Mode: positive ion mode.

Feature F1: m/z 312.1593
strong (>30%): 121.0650 [C8H9O+] 164.1070 [C10H14NO+] 312.1595 [precursor] 149.0598 [C9H9O2+] 107.0495 [C7H7O+] 148.0757 [C9H10NO+] 147.0805 [C10H11O+]
weak (<5%): 122.0683 150.0631 93.0703 164.0786
Composition C19H22NO3+; not identified further. (p = 0.99). RT = 3.8 min

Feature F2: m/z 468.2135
strong (>30%): 468.2117 [precursor] 408.1921 [C23H26N3O4+]
medium (5-30%): 299.1386 450.1291 287.1389 [C16H19N2O3+] 343.1294 [C18H19N2O5+] 432.1196 271.1088 [C15H15N2O3+] 390.1830 [C23H24N3O3+] 272.1152 [C15H16N2O3+•] 331.1291 [C17H19N2O5+] 227.1180 [C14H15N2O+] 450.1993 414.1082
C25H30N3O6+; most likely C25H29N3O6 as [M+H]+. No structure assigned. Likely class: Tetrapyrroles and derivatives. (p = 0.94). RT = 3.8 min.
Chance of each structure for C25H29N3O6 [M+H]+: CCC1=C(C)C(=Cc2[nH]c(C=C3NC(=O)C(C)=C3CCC(=O)O)c(CCC(=O)O)c2C)NC1=O (in silico) (0.10) | CCC1=C(C)C(=O)NC1=Cc1[nH]c(C=C2NC(=O)C(C)=C2CCC(=O)O)c(CCC(=O)O)c1C (in silico) (0.03) | none of these (0.87)

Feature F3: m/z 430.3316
strong (>30%): 430.3324 [precursor]
medium (5-30%): 273.2211 [C19H29O+] 383.2950 [C26H39O2+] 412.2843 337.2527 [C24H33O+] 255.2109 [C19H27+] 412.3237 319.2416 121.0652 [C8H9O+] 161.1328 [C12H17+] 76.0400 [C2H6NO2+] 209.1325 [C16H17+] 199.1483 [C15H19+] 227.1437 [C16H19O+]
Composition C27H44NO3+; not identified further. (p = 0.96). RT = 3.9 min

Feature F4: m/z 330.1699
strong (>30%): 149.0599 [C9H9O2+] 121.0651 [C8H9O+] 147.0806 [C10H11O+]
medium (5-30%): 295.1331 [C19H19O3+] 107.0494 [C7H7O+]
weak (<5%): 133.0653 126.0221 205.1594 177.0552 123.0447 135.0812 95.0864 119.0855 207.1242
Composition C19H24NO4+; not identified further. (p = 1.00). RT = 3.9 min

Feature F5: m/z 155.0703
strong (>30%): 95.0497 [C6H7O+] 155.0705 [precursor]
medium (5-30%): 127.0756 [C7H11O2+] 113.9640 97.0653 [C6H9O+] 72.9378 137.0429 71.0499 [C4H7O+] 67.0550 [C5H7+] 125.0599 [C7H9O2+] 131.9744
weak (<5%): 123.0443 [C7H7O2+] 81.0342 [C5H5O+] 112.0522
Composition C8H11O3+; not identified further. (p = 1.00). RT = 3.9 min

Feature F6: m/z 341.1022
strong (>30%): 163.0392 [C9H7O3+] 257.0810 [C15H13O4+]
medium (5-30%): 147.0442 [C9H7O2+] 341.1023 [precursor] 145.0286 [C9H5O2+] 161.0600 [C10H9O2+] 231.0651 [C13H11O4+] 137.0599 [C8H9O2+] 239.0704 [C15H11O3+] 123.0444 [C7H7O2+]
weak (<5%): 135.0443 [C8H7O2+] 107.0496 205.0499 177.0551
C19H17O6+; most likely C19H16O6 as [M+H]+. No structure assigned. (p = 0.96). RT = 3.9 min.
Chance of each structure for C19H16O6 [M+H]+: tetrahydroxycurcumin, O=C(C=Cc1ccc(O)c(O)c1)CC(=O)C=Cc1ccc(O)c(O)c1 (0.49) | O=C(C=Cc1cc(O)ccc1O)CC(=O)C=Cc1cccc(O)c1O (0.05) | O=C(C=Cc1ccc(O)c(O)c1)CC(=O)C=Cc1cc(O)ccc1O (0.04) | none of these (0.42)

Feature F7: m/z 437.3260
strong (>30%): 365.2848 [C26H37O+] 383.2945 [C26H39O2+] 95.0861 [C7H11+] 401.3062 [C26H41O3+] 213.1637 [C16H21+] 113.0967 [C7H13O+] 107.0860 [C8H11+] 231.1737 93.0705 [C7H9+] 159.1169 [C12H15+]
medium (5-30%): 81.0705 [C6H9+] 119.0860 [C9H11+] 347.2735 [C26H35+] 147.1170 [C11H15+]
C26H45O5+; most likely C26H44O5 as [M+H]+. No structure assigned. Likely class: Steroids and steroid derivatives. (p = 0.76). RT = 3.9 min

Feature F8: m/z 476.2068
strong (>30%): 121.0651 [C8H9O+] 476.2063 [precursor] 328.1541 [C19H22NO4+] 107.0496 [C7H7O+] 164.1072 [C10H14NO+] 147.0805 [C10H11O+]
medium (5-30%): 282.1488 [C18H20NO2+] 123.0444 [C7H7O2+] 149.0598 [C9H9O2+] 165.0549 [C9H9O3+] 147.0440 [C9H7O2+] 136.0757 [C8H10NO+] 119.0494 [C8H7O+] 137.0600 [C8H9O2+]
Composition C28H30NO6+; not identified further. (p = 0.93). RT = 3.9 min

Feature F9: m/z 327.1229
strong (>30%): 327.1227 [precursor] 177.0548 [C10H9O3+] 147.0442 [C9H7O2+] 137.0599 [C8H9O2+] 145.0284 [C9H5O2+] 203.0704 [C12H11O3+] 123.0443 [C7H7O2+]
medium (5-30%): 163.0390 [C9H7O3+] 175.0751 [C11H11O2+] 149.0601 [C9H9O2+] 163.0754 [C10H11O2+] 204.1022 143.0494 [C10H7O+] 277.0864 [C18H13O3+]
Composition C19H19O5+; not identified further. Likely class: Cinnamic acids and derivatives. (p = 1.00). RT = 3.9 min

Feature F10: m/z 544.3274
strong (>30%): 490.2958 [C31H40NO4+] 337.2529 [C24H33O+] 319.2426 [C24H31+] 236.0914 [C12H14NO4+]
medium (5-30%): 227.1432 [C16H19O+] 213.1639 [C16H21+] 209.1329 [C16H17+] 136.0393 [C7H6NO2+] 154.0502 [C7H8NO3+] 199.1487 [C15H19+] 107.0859 [C8H11+] 159.1169 [C12H15+] 227.1794 [C17H23+] 145.1017 [C11H13+]
C31H46NO7+; most likely C31H45NO7 as [M+H]+. No structure assigned. Likely class: Steroids and steroid derivatives. (p = 0.91). RT = 4.0 min.
Chance of each structure for C31H45NO7 [M+H]+: CC(CCC(=O)Nc1ccc(O)c(C(=O)O)c1)C1CCC2C3C(O)CC4CC(O)CCC4(C)C3CC(O)C12C (in silico) (0.17) | none of these (0.83)

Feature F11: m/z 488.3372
strong (>30%): 428.3160 [C27H42NO3+] 488.3373 [precursor] 271.2056 [C19H27O+]
medium (5-30%): 161.1325 [C12H17+] 410.3053 [C27H40NO2+] 381.2787 [C26H37O2+] 70.0658 [C4H8N+] 121.0650 [C8H9O+] 470.3272 [C29H44NO4+] 100.0761 [C5H10NO+] 161.0963 [C11H13O+] 253.1951 [C19H25+]
weak (<5%): 165.0912 [C10H13O2+] 178.1229 [C11H16NO+]
Composition C29H46NO5+; not identified further. Likely class: Steroids and steroid derivatives. (p = 1.00). RT = 4.0 min

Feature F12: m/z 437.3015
strong (>30%): 437.3010 [precursor] 123.0556 [C6H7N2O+] 141.0659 [C6H9N2O2+]
medium (5-30%): 419.2909 [C24H39N2O4+] 121.1014 [C9H13+]
weak (<5%): 139.1117 [C9H15O+] 81.0705 [C6H9+] 93.0705 [C7H9+] 95.0858 [C7H11+] 69.0706 [C5H9+] 81.0454 [C4H5N2+] 109.1016 [C8H13+] 67.0550 [C5H7+] 107.0859 [C8H11+]
C24H41N2O5+; most likely C24H40N2O5 as [M+H]+. No structure assigned. (p = 0.76). RT = 4.0 min

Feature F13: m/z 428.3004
strong (>30%): 428.3022 [precursor] 85.0290 [C4H5O2+]
medium (5-30%): 249.1845 [C16H25O2+] 60.0816 [C3H10N+] 121.1015 [C9H13+] 107.0858 [C8H11+] 81.0704 [C6H9+] 135.1172 [C10H15+] 151.1118 [C10H15O+] 83.0861 [C6H11+] 351.2163 [C20H31O5+] 231.1752 [C16H23O+] 133.1011 [C10H13+] 93.0701 [C7H9+]
acylcarnitine; CAR 16:2;O2; C23H41NO6; [M+H]+. The places of the oxygens and of any double bond are not determined. RT = 4.0 min

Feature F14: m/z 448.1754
strong (>30%): 107.0496 [C7H7O+] 448.1753 [precursor]
medium (5-30%): 430.1651 [C26H24NO5+] 324.1228 [C19H18NO4+] 342.1338 [C19H20NO5+] 282.1125 [C17H16NO3+] 176.0708 [C10H10NO2+] 194.0814 [C10H12NO3+]
weak (<5%): 306.1127 300.1231 136.0394 121.0652 200.0708 218.0813
Composition C26H26NO6+; not identified further. (p = 0.94). RT = 4.1 min

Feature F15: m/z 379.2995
strong (>30%): 379.2993 [precursor] 297.2211 [C21H29O+] 145.1012 [C11H13+] 171.1169 [C13H15+] 143.0860 [C11H11+]
medium (5-30%): 169.1015 [C13H13+] 351.0893 225.1642 [C17H21+] 109.1018 [C8H13+] 183.1175 [C14H15+] 95.0862 [C7H11+] 197.1325 [C15H17+] 223.0275 361.2883
Composition C27H39O+; not identified further. Likely class: Steroids and steroid derivatives. (p = 1.00). RT = 4.1 min

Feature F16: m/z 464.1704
strong (>30%): 123.0443 [C7H7O2+] 464.1705 [precursor]
medium (5-30%): 121.0651 [C8H9O+] 107.0496 [C7H7O+] 342.1338 [C19H20NO5+] 176.0708 [C10H10NO2+] 194.0813 [C10H12NO3+] 282.1126 [C17H16NO3+] 149.0598 [C9H9O2+] 446.1599 [C26H24NO6+] 298.1074 [C17H16NO4+] 300.1231 [C17H18NO4+] 300.0870 [C16H14NO5+] 316.1180 [C17H18NO5+]
C26H26NO7+; most likely C26H25NO7 as [M+H]+. No structure assigned. (p = 0.74). RT = 4.1 min

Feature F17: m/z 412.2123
strong (>30%): 412.2118 [precursor] 121.0651 [C8H9O+] 264.1595 [C15H22NO3+] 218.1540 [C14H20NO+] 147.0805 [C10H11O+] 107.0496 [C7H7O+]
medium (5-30%): 366.2063 [C23H28NO3+] 149.0599 [C9H9O2+] 72.0815 [C4H10N+] 248.1283 [C14H18NO3+] 202.1228 [C13H16NO+]
weak (<5%): 148.0758 [C9H10NO+] 57.0707 [C4H9+] 98.0969 [C6H12N+]
Composition C24H30NO5+; not identified further. (p = 0.99). RT = 4.1 min

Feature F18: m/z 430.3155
strong (>30%): 85.0290 [C4H5O2+] 430.3163 [precursor] 282.1124
medium (5-30%): 287.2220 [C16H31O4+] 60.0816 [C3H10N+] 121.0652 [C8H9O+] 175.0626 [C10H9NO2+•] 107.0497 [C7H7O+] 81.0706 [C6H9+] 266.0811 109.1015 [C8H13+] 144.1022 [C7H14NO2+] 135.1167 [C10H15+] 205.1962 [C15H25+]
Fragments are those of a acylcarnitine. Mass fits CAR 16:1;O2, C23H43NO6, as [M+H]+. The places of the oxygens and of any double bond are not determined. RT = 4.2 min

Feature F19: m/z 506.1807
strong (>30%): 177.0548 [C10H9O3+] 137.0598 [C8H9O2+]
medium (5-30%): 145.0285 [C9H5O2+] 506.1815 [precursor] 85.0291 [C4H5O2+] 338.1023 [C19H16NO5+] 356.1133 [C19H18NO6+]
weak (<5%): 488.1706 202.0497 67.0550 93.0703 60.0816 117.0337 174.0553
Composition C28H28NO8+; not identified further. (p = 0.92). RT = 4.2 min

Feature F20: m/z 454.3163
strong (>30%): 454.3200 [precursor] 85.0290 [C4H5O2+]
medium (5-30%): 60.0816 [C3H10N+] 275.2003 [C18H27O2+] 81.0705 [C6H9+] 159.1171 [C12H15+] 95.0862 [C7H11+] 133.1016 [C10H13+] 107.0859 [C8H11+] 121.1011 [C9H13+] 109.1017 [C8H13+] 144.1024 [C7H14NO2+] 436.1140 67.0548 [C5H7+]
Lipid: CAR 18:3;O2 (C25H43NO6, [M+H]+). The places of the oxygens and of any double bond are not determined. RT = 4.2 min

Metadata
Organism or sample type: Homo sapiens
Instrument: Q Exactive
Sample: material: feces; time: visit T1; treatment: anti-inflammatory diet; method: C18 reverse phase, ESI positive, Q Exactive; clinical group: rheumatoid arthritis; extract: methanol-water (1:1)
Data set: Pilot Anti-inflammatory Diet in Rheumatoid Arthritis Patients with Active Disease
Keywords: rheumatoid arthritis, diet
